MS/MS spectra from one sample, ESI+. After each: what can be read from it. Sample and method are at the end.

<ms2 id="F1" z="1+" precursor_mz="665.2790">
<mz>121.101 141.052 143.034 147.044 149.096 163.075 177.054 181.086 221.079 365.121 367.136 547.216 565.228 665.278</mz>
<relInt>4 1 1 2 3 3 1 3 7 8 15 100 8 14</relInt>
<label>"" "" "" "" "" "" "" "" "C10H14NaO4+" "C16H22NaO8+" "C16H24NaO8+" "" "" "C31H46NaO14+ precursor"</label>
</ms2>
Likely formula C31H46O14 ([M+Na]+, ion C31H46NaO14+). Estimated probability 0.92. Retention 5.0 min.

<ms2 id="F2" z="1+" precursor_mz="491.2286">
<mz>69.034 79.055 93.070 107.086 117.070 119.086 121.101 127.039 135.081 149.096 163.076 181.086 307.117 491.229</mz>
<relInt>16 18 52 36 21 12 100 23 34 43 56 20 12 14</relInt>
<label>"C4H5O+" "C6H7+" "C7H9+" "C8H11+" "C9H9+" "C9H11+" "" "C6H7O3+" "" "" "" "C10H13O3+" "C16H19O6+" "C26H35O9+ precursor"</label>
</ms2>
The ion is C26H35O9+. Estimated probability 0.91. Retention 5.0 min.

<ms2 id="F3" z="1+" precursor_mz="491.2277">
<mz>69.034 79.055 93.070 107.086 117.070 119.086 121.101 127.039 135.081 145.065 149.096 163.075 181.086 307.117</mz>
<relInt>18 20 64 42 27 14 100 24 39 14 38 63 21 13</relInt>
<label>"C4H5O+" "C6H7+" "C7H9+" "C8H11+" "C9H9+" "C9H11+" "" "C6H7O3+" "" "C10H9O+" "" "" "C10H13O3+" "C16H19O6+"</label>
</ms2>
The ion is C26H35O9+. Estimated probability 0.91. Retention 5.1 min.

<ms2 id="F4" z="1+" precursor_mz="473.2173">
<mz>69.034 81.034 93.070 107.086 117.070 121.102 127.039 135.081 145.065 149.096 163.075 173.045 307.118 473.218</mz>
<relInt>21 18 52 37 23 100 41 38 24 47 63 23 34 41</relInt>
<label>"C4H5O+" "C5H5O+" "C7H9+" "C8H11+" "C9H9+" "" "C6H7O3+" "" "C10H9O+" "" "" "C7H9O5+" "C16H19O6+" "C26H33O8+ precursor"</label>
</ms2>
Tentative composition C26H33O8+. Estimated probability 0.82. Retention 5.1 min.

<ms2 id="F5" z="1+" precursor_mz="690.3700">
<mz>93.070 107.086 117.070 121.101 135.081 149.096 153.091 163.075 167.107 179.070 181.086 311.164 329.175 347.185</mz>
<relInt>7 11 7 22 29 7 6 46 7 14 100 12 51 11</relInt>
<label>"C7H9+" "C8H11+" "C9H9+" "" "" "" "C9H13O2+" "" "" "C10H11O3+" "C10H13O3+" "C20H23O3+" "C20H25O4+" "C20H27O5+"</label>
</ms2>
Likely formula C33H52O14 ([M+NH4]+, ion C33H56NO14+). Estimated probability 0.96. Retention 5.1 min.

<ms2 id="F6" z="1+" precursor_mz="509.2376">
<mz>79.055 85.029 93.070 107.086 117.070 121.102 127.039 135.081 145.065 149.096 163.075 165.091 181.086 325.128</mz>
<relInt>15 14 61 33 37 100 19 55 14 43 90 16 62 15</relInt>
<label>"C6H7+" "C4H5O2+" "C7H9+" "C8H11+" "C9H9+" "" "C6H7O3+" "" "C10H9O+" "" "" "" "C10H13O3+" "C16H21O7+"</label>
</ms2>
The ion is C26H37O10+. Estimated probability 0.99. Retention 5.1 min.

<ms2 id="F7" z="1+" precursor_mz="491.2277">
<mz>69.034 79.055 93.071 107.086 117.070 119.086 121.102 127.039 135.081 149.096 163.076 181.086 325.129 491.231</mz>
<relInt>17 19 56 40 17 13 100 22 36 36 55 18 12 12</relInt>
<label>"C4H5O+" "C6H7+" "C7H9+" "C8H11+" "C9H9+" "C9H11+" "" "C6H7O3+" "" "" "" "C10H13O3+" "C16H21O7+" "C26H35O9+ precursor"</label>
</ms2>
The ion is C26H35O9+. Estimated probability 0.91. Retention 5.1 min.

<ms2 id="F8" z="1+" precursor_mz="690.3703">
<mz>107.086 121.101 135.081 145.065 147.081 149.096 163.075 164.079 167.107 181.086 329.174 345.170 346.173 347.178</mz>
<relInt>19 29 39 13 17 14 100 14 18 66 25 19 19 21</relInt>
<label>"C8H11+" "" "" "C10H9O+" "" "" "" "" "" "C10H13O3+" "C20H25O4+" "C20H25O5+" "C12H28NO10+" ""</label>
</ms2>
Likely formula C33H52O14 ([M+NH4]+, ion C33H56NO14+). Estimated probability 0.94. Retention 5.1 min.

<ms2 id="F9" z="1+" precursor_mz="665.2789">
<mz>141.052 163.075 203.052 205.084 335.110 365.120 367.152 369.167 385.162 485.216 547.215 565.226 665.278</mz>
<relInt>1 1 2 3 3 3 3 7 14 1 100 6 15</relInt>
<label>"" "" "" "" "" "" "" "C20H26NaO5+" "C20H26NaO6+" "" "" "" "C31H46NaO14+ precursor"</label>
</ms2>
Likely formula C31H46O14 ([M+Na]+, ion C31H46NaO14+). Likely class: Prenol lipids. Estimated probability 0.99. Retention 5.1 min.

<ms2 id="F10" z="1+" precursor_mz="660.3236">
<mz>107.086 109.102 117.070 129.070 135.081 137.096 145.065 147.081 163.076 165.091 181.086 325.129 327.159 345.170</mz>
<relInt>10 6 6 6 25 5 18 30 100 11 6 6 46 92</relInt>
<label>"C8H11+" "C8H13+" "C9H9+" "C10H9+" "" "C9H13O+" "C10H9O+" "" "" "" "C10H13O3+" "C16H21O7+" "C20H23O4+" "C20H25O5+"</label>
</ms2>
Likely formula C31H46O14 ([M+NH4]+, ion C31H50NO14+). Estimated probability 0.99. Retention 5.1 min.

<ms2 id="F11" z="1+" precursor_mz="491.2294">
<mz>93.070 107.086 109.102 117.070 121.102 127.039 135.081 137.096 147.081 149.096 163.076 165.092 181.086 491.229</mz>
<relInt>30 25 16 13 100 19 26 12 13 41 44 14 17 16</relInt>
<label>"C7H9+" "C8H11+" "C8H13+" "C9H9+" "" "C6H7O3+" "" "C9H13O+" "" "" "" "" "C10H13O3+" "C26H35O9+ precursor"</label>
</ms2>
The ion is C26H35O9+. Estimated probability 0.91. Retention 5.1 min.

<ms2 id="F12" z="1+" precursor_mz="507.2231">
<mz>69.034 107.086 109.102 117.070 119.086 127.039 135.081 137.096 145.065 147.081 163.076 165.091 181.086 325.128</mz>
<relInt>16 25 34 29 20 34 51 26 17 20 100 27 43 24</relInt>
<label>"C4H5O+" "C8H11+" "C8H13+" "C9H9+" "C9H11+" "C6H7O3+" "" "C9H13O+" "C10H9O+" "" "" "" "C10H13O3+" "C16H21O7+"</label>
</ms2>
The ion is C26H35O10+. Likely class: Prenol lipids. Estimated probability 0.94. Retention 5.1 min.

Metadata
Sample origin: Penstemon hirsutus
MS platform: Orbitrap Fusion
Material: leaf
Setting: botanical garden, adult live plants
Dataset: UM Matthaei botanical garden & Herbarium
